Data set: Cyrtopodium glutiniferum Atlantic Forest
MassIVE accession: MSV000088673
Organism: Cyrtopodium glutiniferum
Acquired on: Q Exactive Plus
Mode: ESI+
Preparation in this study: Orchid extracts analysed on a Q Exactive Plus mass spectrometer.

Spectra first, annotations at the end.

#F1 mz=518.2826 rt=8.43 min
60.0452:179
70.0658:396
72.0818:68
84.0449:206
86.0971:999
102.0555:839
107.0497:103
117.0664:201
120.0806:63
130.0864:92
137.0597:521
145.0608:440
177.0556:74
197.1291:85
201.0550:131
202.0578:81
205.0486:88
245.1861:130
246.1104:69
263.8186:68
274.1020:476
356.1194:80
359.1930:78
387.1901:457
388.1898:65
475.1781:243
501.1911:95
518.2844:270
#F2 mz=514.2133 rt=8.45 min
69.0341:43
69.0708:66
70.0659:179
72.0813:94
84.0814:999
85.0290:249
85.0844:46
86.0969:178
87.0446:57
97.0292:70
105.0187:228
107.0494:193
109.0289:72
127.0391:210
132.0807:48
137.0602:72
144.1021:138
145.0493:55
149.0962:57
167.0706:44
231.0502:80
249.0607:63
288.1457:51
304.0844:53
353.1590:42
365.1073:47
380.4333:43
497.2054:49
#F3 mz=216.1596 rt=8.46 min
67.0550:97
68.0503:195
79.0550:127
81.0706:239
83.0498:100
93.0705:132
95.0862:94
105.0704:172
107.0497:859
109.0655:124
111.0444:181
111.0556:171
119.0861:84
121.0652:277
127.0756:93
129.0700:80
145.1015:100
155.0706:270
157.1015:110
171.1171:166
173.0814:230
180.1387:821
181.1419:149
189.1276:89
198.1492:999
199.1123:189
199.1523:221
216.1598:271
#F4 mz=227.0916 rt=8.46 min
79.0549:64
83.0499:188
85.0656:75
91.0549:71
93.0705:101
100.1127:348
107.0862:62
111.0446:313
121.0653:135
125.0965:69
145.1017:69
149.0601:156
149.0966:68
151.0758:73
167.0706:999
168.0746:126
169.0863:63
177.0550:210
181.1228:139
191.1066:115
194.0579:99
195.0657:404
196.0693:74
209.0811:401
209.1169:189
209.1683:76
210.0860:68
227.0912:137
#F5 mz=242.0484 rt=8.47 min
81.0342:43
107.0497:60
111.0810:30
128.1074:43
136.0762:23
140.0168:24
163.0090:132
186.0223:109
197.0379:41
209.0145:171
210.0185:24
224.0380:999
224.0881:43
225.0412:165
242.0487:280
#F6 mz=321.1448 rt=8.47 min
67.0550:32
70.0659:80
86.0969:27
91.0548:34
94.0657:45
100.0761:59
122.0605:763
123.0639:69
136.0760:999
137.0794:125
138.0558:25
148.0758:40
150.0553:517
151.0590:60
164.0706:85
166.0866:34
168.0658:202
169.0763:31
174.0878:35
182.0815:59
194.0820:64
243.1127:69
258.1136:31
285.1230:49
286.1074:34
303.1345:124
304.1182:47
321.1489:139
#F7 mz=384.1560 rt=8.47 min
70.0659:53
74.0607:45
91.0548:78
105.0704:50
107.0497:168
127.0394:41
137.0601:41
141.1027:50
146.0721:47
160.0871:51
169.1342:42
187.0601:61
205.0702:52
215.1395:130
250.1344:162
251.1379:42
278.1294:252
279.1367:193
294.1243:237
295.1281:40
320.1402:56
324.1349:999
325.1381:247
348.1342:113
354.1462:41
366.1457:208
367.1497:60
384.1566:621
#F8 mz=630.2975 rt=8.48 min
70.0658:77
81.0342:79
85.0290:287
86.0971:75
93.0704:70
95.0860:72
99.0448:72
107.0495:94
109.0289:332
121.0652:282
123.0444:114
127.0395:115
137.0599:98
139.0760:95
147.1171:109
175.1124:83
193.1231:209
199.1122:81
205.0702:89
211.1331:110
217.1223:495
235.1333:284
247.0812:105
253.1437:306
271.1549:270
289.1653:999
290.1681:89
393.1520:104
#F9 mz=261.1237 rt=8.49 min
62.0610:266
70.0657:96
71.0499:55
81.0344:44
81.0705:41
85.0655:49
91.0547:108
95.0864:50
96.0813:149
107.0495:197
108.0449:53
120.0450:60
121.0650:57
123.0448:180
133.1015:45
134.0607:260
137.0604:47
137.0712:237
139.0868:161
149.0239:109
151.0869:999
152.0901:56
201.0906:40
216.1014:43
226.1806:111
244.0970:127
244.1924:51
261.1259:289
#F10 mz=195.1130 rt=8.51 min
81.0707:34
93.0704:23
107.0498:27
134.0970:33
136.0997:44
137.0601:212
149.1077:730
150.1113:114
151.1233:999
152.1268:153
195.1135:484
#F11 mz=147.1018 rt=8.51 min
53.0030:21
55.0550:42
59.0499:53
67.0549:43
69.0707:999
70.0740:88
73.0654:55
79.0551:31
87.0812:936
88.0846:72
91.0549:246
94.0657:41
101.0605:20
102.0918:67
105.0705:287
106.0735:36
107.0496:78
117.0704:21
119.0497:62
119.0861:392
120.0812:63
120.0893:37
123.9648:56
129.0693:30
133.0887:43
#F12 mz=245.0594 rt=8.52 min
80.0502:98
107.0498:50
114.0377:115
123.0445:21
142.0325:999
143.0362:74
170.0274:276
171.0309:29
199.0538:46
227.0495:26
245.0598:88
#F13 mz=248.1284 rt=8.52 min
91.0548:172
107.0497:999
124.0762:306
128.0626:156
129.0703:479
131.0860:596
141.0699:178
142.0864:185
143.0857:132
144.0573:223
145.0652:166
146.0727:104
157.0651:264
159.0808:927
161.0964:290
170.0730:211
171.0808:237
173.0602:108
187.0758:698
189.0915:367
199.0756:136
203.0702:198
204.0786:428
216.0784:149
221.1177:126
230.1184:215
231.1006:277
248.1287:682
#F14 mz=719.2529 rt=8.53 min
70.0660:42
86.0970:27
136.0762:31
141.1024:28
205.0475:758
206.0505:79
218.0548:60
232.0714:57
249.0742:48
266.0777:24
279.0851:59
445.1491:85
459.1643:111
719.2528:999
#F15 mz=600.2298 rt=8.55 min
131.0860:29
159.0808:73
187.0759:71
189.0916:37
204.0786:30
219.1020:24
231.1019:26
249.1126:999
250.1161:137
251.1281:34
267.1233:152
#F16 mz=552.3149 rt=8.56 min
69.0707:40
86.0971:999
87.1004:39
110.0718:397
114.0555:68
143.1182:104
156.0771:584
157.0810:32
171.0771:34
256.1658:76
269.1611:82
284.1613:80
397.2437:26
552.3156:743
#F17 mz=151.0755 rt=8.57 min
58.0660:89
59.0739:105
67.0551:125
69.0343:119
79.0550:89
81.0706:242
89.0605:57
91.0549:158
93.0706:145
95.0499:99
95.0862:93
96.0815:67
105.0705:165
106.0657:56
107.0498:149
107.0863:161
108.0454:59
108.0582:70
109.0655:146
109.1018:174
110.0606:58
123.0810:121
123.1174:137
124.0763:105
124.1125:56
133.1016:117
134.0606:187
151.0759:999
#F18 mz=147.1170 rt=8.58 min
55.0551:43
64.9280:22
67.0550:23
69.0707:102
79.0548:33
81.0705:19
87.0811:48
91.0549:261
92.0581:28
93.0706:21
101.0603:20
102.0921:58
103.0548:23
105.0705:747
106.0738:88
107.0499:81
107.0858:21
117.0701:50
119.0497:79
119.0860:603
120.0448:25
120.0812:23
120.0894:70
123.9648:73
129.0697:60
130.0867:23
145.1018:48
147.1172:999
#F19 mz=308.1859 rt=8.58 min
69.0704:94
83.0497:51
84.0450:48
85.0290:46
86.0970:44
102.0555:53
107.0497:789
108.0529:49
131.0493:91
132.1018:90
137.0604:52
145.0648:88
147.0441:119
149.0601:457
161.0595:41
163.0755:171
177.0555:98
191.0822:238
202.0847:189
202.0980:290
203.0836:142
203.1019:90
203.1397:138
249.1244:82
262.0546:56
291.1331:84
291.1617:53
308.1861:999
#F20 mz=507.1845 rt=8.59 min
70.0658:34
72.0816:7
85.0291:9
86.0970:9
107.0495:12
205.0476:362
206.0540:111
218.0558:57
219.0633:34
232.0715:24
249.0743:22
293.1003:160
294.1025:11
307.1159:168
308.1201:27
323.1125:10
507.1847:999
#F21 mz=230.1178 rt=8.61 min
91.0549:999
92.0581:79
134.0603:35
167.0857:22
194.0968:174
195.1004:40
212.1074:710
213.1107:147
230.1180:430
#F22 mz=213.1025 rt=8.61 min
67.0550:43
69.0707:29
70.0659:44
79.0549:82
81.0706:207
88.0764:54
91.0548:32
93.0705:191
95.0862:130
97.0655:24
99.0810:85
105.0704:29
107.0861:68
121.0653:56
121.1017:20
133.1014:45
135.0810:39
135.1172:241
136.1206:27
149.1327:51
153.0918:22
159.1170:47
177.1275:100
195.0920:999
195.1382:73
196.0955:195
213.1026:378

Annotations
F1 (518.2826): C22H40N5O9+; most likely C22H39N5O9 as [M+H]+. No structure assigned.
Peak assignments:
  60.0452 C2H6NO+
  70.0658 C4H8N+
  72.0818 C4H10N+
  84.0449 C4H6NO+
  86.0971 C5H12N+
  102.0555 C4H8NO2+
  107.0497 C7H7O+
  117.0664 C4H9N2O2+
  120.0806 C8H10N+
  130.0864 C6H12NO2+
  137.0597 C8H9O2+
  145.0608 C5H9N2O3+
  177.0556 C10H9O3+
  197.1291 C10H17N2O2+
  201.0550 C12H9O3+
  202.0578 C5H8N5O4+
  245.1861 C12H25N2O3+
  246.1104 C9H16N3O5+
  359.1930 C15H27N4O6+ loss of C7H13NO3
  518.2844 C22H40N5O9+ precursor
F2 (514.2133): Composition C20H36NO14+; not identified further.
Peak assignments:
  69.0341 C4H5O+
  69.0708 C5H9+
  85.0290 C4H5O2+
  87.0446 C4H7O2+
  97.0292 C5H5O2+
  105.0187 C3H5O4+
  107.0494 C7H7O+
  109.0289 C6H5O2+
  127.0391 C6H7O3+
  137.0602 C8H9O2+
  145.0493 C6H9O4+
  149.0962 C10H13O+
  167.0706 C9H11O3+
  231.0502 C9H11O7+
  249.0607 C9H13O8+
  288.1457 C13H22NO6+
F3 (216.1596): C11H22NO3+; most likely C11H21NO3 as [M+H]+. No structure assigned.
Peak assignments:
  67.0550 C5H7+ loss of C6H15NO3
  68.0503 C4H6N+ loss of C7H16O3
  79.0550 C6H7+ loss of C5H15NO3
  81.0706 C6H9+ loss of C5H13NO3
  83.0498 C5H7O+ loss of C6H15NO2
  93.0705 C7H9+ loss of C4H13NO3
  95.0862 C7H11+ loss of C4H11NO3
  105.0704 C8H9+ loss of C3H13NO3
  107.0497 C7H7O+ loss of C4H15NO2
  109.0655 C7H9O+ loss of C4H13NO2
  111.0444 C6H7O2+ loss of C5H15NO
  119.0861 C9H11+ loss of C2H11NO3
  121.0652 C8H9O+ loss of C3H13NO2
  127.0756 C7H11O2+ loss of C4H11NO
  145.1015 C11H13+ loss of H9NO3
  180.1387 C11H18NO+ loss of 2 H2O
  198.1492 C11H20NO2+ loss of H2O
  216.1598 C11H22NO3+ precursor
F4 (227.0916): Composition C11H15O5+; not identified further.
Peak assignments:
  79.0549 C6H7+ loss of C5H8O5
  83.0499 C5H7O+ loss of C6H8O4
  85.0656 C5H9O+ loss of C6H6O4
  91.0549 C7H7+ loss of C4H8O5
  93.0705 C7H9+ loss of C4H6O5
  107.0862 C8H11+ loss of C3H4O5
  111.0446 C6H7O2+ loss of C5H8O3
  121.0653 C8H9O+ loss of C3H6O4
  125.0965 C8H13O+ loss of C3H2O4
  149.0601 C9H9O2+ loss of C2H6O3
  149.0966 C10H13O+ loss of CH2O4
  151.0758 C9H11O2+ loss of C2H4O3
  167.0706 C9H11O3+ loss of C2H4O2
  169.0863 C9H13O3+ loss of C2H2O2
  177.0550 C10H9O3+ loss of CH6O2
  195.0657 C10H11O4+ loss of CH4O
  209.0811 C11H13O4+ loss of H2O
  227.0912 C11H15O5+ precursor
F5 (242.0484): Formula C10H11NO4S ([M+H]+), rings plus double bonds: 6. No structure assigned.
Peak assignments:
  81.0342 C5H5O+ loss of C5H7NO3S
  107.0497 C7H7O+ loss of C3H5NO3S
  163.0090 C8H5NOS+•
  186.0223 C7H8NO3S+ loss of C3H4O
  209.0145 C9H7NO3S+•
  224.0380 C10H10NO3S+ loss of H2O
  242.0487 C10H12NO4S+ precursor
F6 (321.1448): Ion formula probably C16H21N2O5+.
Candidates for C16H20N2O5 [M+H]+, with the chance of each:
  CC1=C(O)C(=CO)C(CO)=CN1Cc1cnc(C)c(O)c1CO: 0.07
  Cc1ncc(Cc2nc(C)c(O)c(CO)c2CO)c(CO)c1O: 0.04
  Cc1ncc(CO)c(Cc2nc(C)c(O)c(CO)c2CO)c1O: 0.04
  CC1=C(O)C(=CO)C(CO)=CN1Cc1c(CO)cnc(C)c1O: 0.03
  something else: 0.82
Peak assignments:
  70.0659 C4H8N+
  94.0657 C6H8N+
  100.0761 C5H10NO+
  122.0605 C7H8NO+ loss of C9H13NO4
  136.0760 C8H10NO+ loss of C8H11NO4
  148.0758 C9H10NO+ loss of C7H11NO4
  150.0553 C8H8NO2+ loss of C8H13NO3
  164.0706 C9H10NO2+ loss of C7H11NO3
  168.0658 C8H10NO3+ loss of C8H11NO2
  182.0815 C9H12NO3+ loss of C7H9NO2
  194.0820 C10H12NO3+ loss of C6H9NO2
  303.1345 C16H19N2O4+ loss of H2O
  304.1182 C16H18NO5+ loss of NH3
  321.1489 C16H21N2O5+ precursor
F7 (384.1560): Ion formula probably C20H22N3O5+.
Peak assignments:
  70.0659 C4H8N+
  74.0607 C3H8NO+
  91.0548 C7H7+
  105.0704 C8H9+
  107.0497 C7H7O+
  127.0394 C6H7O3+
  137.0601 C8H9O2+
  141.1027 C7H13N2O+
  146.0721 C8H8N3+
  160.0871 C9H10N3+
  187.0601 C8H11O5+ loss of C12H11N3
  250.1344 C16H16N3+ loss of C4H6O5
  278.1294 C17H16N3O+ loss of C3H6O4
  294.1243 C17H16N3O2+ loss of C3H6O3
  320.1402 C19H18N3O2+ loss of CH2O2 + H2O
  324.1349 C18H18N3O3+ loss of C2H4O2
  354.1462 C19H20N3O4+ loss of CH2O
  366.1457 C20H20N3O4+ loss of H2O
  384.1566 C20H22N3O5+ precursor
F8 (630.2975): C26H48NO16+; most likely C26H44O16 as [M+NH4]+. No structure assigned.
Candidates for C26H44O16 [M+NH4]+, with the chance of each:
  CC(CC=CCC(C)C(CC(=O)O)OC1OC(CO)C(O)C(O)C1O)C(CC(=O)O)OC1OC(CO)C(O)C(O)C1O: 0.16
  something else: 0.84
Peak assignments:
  81.0342 C5H5O+
  85.0290 C4H5O2+
  93.0704 C7H9+
  95.0860 C7H11+
  99.0448 C5H7O2+
  107.0495 C7H7O+
  109.0289 C6H5O2+
  121.0652 C8H9O+
  123.0444 C7H7O2+
  127.0395 C6H7O3+
  137.0599 C8H9O2+
  139.0760 C8H11O2+
  147.1171 C11H15+
  175.1124 C12H15O+
  193.1231 C12H17O2+
  199.1122 C14H15O+
  211.1331 C12H19O3+
  217.1223 C14H17O2+
  235.1333 C14H19O3+
  253.1437 C14H21O4+
  271.1549 C14H23O5+
  289.1653 C14H25O6+
F9 (261.1237): C14H17N2O3+; most likely C14H16N2O3 as [M+H]+. No structure assigned.
Candidates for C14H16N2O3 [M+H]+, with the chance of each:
  cyclo(tyrosyl-prolyl), O=C1NC(Cc2ccc(O)cc2)C(=O)N2CCCC12: 0.13
  something else: 0.87
Peak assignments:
  62.0610 C2H8NO+ loss of C12H9NO2
  70.0657 C4H8N+ loss of C10H9NO3
  71.0499 C4H7O+ loss of C10H10N2O2
  81.0344 C5H5O+ loss of C9H12N2O2
  81.0705 C6H9+ loss of C8H8N2O3
  85.0655 C5H9O+ loss of C9H8N2O2
  91.0547 C7H7+ loss of C7H10N2O3
  95.0864 C7H11+ loss of C7H6N2O3
  96.0813 C6H10N+ loss of C8H7NO3
  107.0495 C7H7O+ loss of C7H10N2O2
  108.0449 C6H6NO+ loss of C8H11NO2
  120.0450 C7H6NO+ loss of C7H11NO2
  121.0650 C8H9O+ loss of C6H8N2O2
  123.0448 C7H7O2+ loss of C7H10N2O
  133.1015 C10H13+ loss of C4H4N2O3
  134.0607 C8H8NO+ loss of C6H9NO2
  137.0604 C8H9O2+ loss of C6H8N2O
  137.0712 C7H9N2O+ loss of C7H8O2
  139.0868 C7H11N2O+ loss of C7H6O2
  149.0239 C8H5O3+ loss of C6H12N2
  151.0869 C8H11N2O+ loss of C6H6O2
  244.0970 C14H14NO3+ loss of NH3
  261.1259 C14H17N2O3+ precursor
F10 (195.1130): Composition C10H15N2O2+; not identified further.
Peak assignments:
  137.0601 C8H9O2+ loss of C2H6N2
  149.1077 C9H13N2+ loss of CH2O2
  151.1233 C9H15N2+ loss of CO2
  195.1135 C10H15N2O2+ precursor
F11 (147.1018): C7H15O3+; most likely C7H14O3 as [M+H]+. No structure assigned.
Peak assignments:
  55.0550 C4H7+ loss of C3H8O3
  59.0499 C3H7O+ loss of C4H8O2
  67.0549 C5H7+ loss of C2H8O3
  69.0707 C5H9+ loss of C2H6O3
  73.0654 C4H9O+ loss of C3H6O2
  87.0812 C5H11O+ loss of C2H4O2
F12 (245.0594): C9H13N2O4S+; most likely C9H12N2O4S as [M+H]+. No structure assigned.
Candidates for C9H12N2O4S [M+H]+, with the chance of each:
  O=C(O)CNC(=O)C1CSC2CCC(=O)N21 (in silico): 0.10
  O=C(O)CNC(=O)C12CCC(=O)N1CCS2 (in silico): 0.05
  something else: 0.85
Peak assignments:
  80.0502 C5H6N+ loss of C4H7NO4S
  107.0498 C7H7O+ loss of C2H6N2O3S
  114.0377 C5H8NS+ loss of C4H5NO4
  142.0325 C6H8NOS+ loss of C3H5NO3
  170.0274 C7H8NO2S+ loss of C2H5NO2
  199.0538 C8H11N2O2S+ loss of CH2O2
  245.0598 C9H13N2O4S+ precursor
F13 (248.1284): Composition C14H18NO3+; not identified further.
Peak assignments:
  91.0548 C7H7+ loss of C7H11NO3
  107.0497 C7H7O+ loss of C7H11NO2
  124.0762 C7H10NO+ loss of C7H8O2
  128.0626 C10H8+•
  129.0703 C10H9+ loss of C4H9NO3
  131.0860 C10H11+ loss of C4H7NO3
  141.0699 C11H9+ loss of C3H9NO3
  142.0864 C7H12NO2+ loss of C7H6O
  143.0857 C11H11+ loss of C3H7NO3
  144.0573 C10H8O+•
  145.0652 C10H9O+ loss of C4H9NO2
  146.0727 C10H10O+•
  157.0651 C11H9O+ loss of C3H9NO2
  159.0808 C11H11O+ loss of C3H7NO2
  161.0964 C11H13O+ loss of C3H5NO2
  170.0730 C12H10O+•
  171.0808 C12H11O+ loss of C2H7NO2
  173.0602 C11H9O2+ loss of C3H9NO
  187.0758 C12H11O2+ loss of C2H7NO
  189.0915 C12H13O2+ loss of C2H5NO
  199.0756 C13H11O2+ loss of CH7NO
  203.0702 C12H11O3+ loss of C2H7N
  204.0786 C12H12O3+•
  216.0784 C13H12O3+•
  221.1177 C13H17O3+ loss of HCN
  230.1184 C14H16NO2+ loss of H2O
  248.1287 C14H18NO3+ precursor
F14 (719.2529): C33H44NaO16+; most likely C33H44O16 as [M+Na]+. No structure assigned.
Candidates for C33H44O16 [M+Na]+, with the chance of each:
  COc1cc(C(O)C(CO)Oc2c(OC)cc(C(O)C(CO)Oc3c(OC)cc(C(O)C(O)CO)cc3OC)cc2OC)cc(OC)c1O (in silico): 0.21
  something else: 0.79
Peak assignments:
  205.0475 C9H10NaO4+
  249.0742 C11H14NaO5+
  279.0851 C12H16NaO6+
  445.1491 C21H26NaO9+
  459.1643 C22H28NaO9+
  719.2528 C33H44NaO16+ precursor
F15 (600.2298): C27H38NO14+; most likely C27H34O14 as [M+NH4]+. No structure assigned.
Peak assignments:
  159.0808 C11H11O+
  187.0759 C12H11O2+
  249.1126 C14H17O4+
  267.1233 C14H19O5+
F16 (552.3149): Composition C25H42N7O7+; not identified further.
Peak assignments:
  86.0971 C5H12N+
  110.0718 C5H8N3+
  114.0555 C5H8NO2+
  143.1182 C7H15N2O+
  156.0771 C6H10N3O2+
  256.1658 C12H22N3O3+
  284.1613 C13H22N3O4+
  552.3156 C25H42N7O7+ precursor
F17 (151.0755): Composition C9H11O2+; not identified further.
Peak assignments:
  67.0551 C5H7+ loss of C4H4O2
  69.0343 C4H5O+ loss of C5H6O
  79.0550 C6H7+ loss of C3H4O2
  81.0706 C6H9+ loss of C3H2O2
  91.0549 C7H7+ loss of C2H4O2
  93.0706 C7H9+ loss of C2H2O2
  95.0499 C6H7O+ loss of C3H4O
  95.0862 C7H11+ loss of C2O2
  105.0705 C8H9+ loss of CH2O2
  107.0498 C7H7O+ loss of C2H4O
  107.0863 C8H11+ loss of CO2
  108.0582 C7H8O+•
  109.0655 C7H9O+ loss of C2H2O
  123.0810 C8H11O+ loss of CO
  151.0759 C9H11O2+ precursor
F18 (147.1170): Composition C11H15+; not identified further.
Peak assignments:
  55.0551 C4H7+ loss of C7H8
  69.0707 C5H9+ loss of C6H6
  79.0548 C6H7+ loss of C5H8
  91.0549 C7H7+ loss of C4H8
  105.0705 C8H9+ loss of C3H6
  117.0701 C9H9+ loss of C2H6
  119.0860 C9H11+ loss of C2H4
  147.1172 C11H15+ precursor
F19 (308.1859): Composition C17H26NO4+; not identified further.
Peak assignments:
  69.0704 C5H9+
  83.0497 C5H7O+
  84.0450 C4H6NO+
  85.0290 C4H5O2+
  86.0970 C5H12N+
  102.0555 C4H8NO2+
  107.0497 C7H7O+
  131.0493 C9H7O+ loss of C8H19NO3
  132.1018 C6H14NO2+ loss of C11H12O2
  137.0604 C8H9O2+ loss of C9H17NO2
  145.0648 C10H9O+ loss of C7H17NO3
  147.0441 C9H7O2+ loss of C8H19NO2
  149.0601 C9H9O2+ loss of C8H17NO2
  161.0595 C10H9O2+ loss of C7H17NO2
  163.0755 C10H11O2+ loss of C7H15NO2
  177.0555 C10H9O3+ loss of C7H17NO
  308.1861 C17H26NO4+ precursor
F20 (507.1845): C23H32NaO11+; most likely C23H32O11 as [M+Na]+. No structure assigned.
Peak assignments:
  205.0476 C9H10NaO4+
  218.0558 C10H11NaO4+•
  219.0633 C10H12NaO4+
  249.0743 C11H14NaO5+
  293.1003 C13H18NaO6+
  307.1159 C14H20NaO6+
  507.1847 C23H32NaO11+ precursor
F21 (230.1178): C14H16NO2+; most likely C14H15NO2 as [M+H]+. No structure assigned.
Peak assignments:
  91.0549 C7H7+ loss of C7H9NO2
  194.0968 C14H12N+ loss of 2 H2O
  212.1074 C14H14NO+ loss of H2O
  230.1180 C14H16NO2+ precursor
F22 (213.1025): C13H13N2O+; most likely C13H12N2O as [M+H]+. No structure assigned.
Candidates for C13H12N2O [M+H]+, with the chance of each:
  Cordysinin C, CC(O)c1nccc2c1[nH]c1ccccc12: 0.10
  1-(9H-pyrido[3,4-b]indol-3-yl)ethanol, CC(O)c1cc2c(cn1)[nH]c1ccccc12: 0.07
  something else: 0.83
Peak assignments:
  67.0550 C5H7+ loss of C8H6N2O
  70.0659 C4H8N+ loss of C9H5NO
  79.0549 C6H7+ loss of C7H6N2O
  81.0706 C6H9+ loss of C7H4N2O
  93.0705 C7H9+ loss of C6H4N2O
  121.0653 C8H9O+ loss of C5H4N2
  195.0920 C13H11N2+ loss of H2O
  213.1026 C13H13N2O+ precursor
